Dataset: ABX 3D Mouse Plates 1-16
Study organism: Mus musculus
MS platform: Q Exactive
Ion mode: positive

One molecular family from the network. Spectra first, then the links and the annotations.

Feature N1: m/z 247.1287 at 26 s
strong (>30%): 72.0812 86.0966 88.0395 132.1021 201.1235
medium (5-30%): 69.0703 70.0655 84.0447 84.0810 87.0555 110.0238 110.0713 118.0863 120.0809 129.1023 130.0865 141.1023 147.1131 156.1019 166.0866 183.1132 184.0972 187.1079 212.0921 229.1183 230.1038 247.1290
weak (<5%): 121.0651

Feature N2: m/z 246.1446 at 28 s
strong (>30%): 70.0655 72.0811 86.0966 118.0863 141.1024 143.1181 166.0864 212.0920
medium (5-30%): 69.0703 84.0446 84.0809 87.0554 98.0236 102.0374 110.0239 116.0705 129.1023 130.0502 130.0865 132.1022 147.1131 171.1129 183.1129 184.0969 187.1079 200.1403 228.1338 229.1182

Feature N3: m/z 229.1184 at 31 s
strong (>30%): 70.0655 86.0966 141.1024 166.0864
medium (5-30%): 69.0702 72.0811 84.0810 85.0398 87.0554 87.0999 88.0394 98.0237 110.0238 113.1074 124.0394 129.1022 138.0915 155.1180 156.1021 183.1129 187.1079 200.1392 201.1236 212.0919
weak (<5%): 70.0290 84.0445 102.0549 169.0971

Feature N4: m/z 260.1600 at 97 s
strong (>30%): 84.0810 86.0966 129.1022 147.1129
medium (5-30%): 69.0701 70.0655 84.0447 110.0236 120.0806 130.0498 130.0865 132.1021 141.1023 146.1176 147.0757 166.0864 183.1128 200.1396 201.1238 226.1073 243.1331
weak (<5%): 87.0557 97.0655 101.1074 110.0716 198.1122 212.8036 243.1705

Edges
N1 = N2 +O -HN (0.9840)
N1 = N3 +H2O (18.0103)
N4 = N2 +CH2 (14.0154)

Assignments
N1: [M+H]+ of aspartylleucine (C10H18N2O5); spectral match. CC(C)CC(NC(=O)C(N)CC(=O)O)C(=O)O No standard was run, so an isomer is possible. Belongs to Carboxylic acids and derivatives.
N2: Assigned ions: 143.1181 C7H15N2O+, 86.0966 C5H12N+, 72.0811 C4H10N+. Likely formula C10H19N3O4 ([M+H]+, ion C10H20N3O4+). Class: Carboxylic acids and derivatives. (p = 0.97)
N3: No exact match. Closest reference: aspartylleucine, CC(C)CC(NC(=O)C(N)CC(=O)O)C(=O)O ([M+H]+ 247.1288), shifted by -18.0106 (-H2O). Ion formula C10H17N2O4+. The scaffold is a hypothesis.
N4: Likely formula C11H21N3O4 ([M+H]+, ion C11H22N3O4+). Class: Carboxylic acids and derivatives. (p = 0.98)
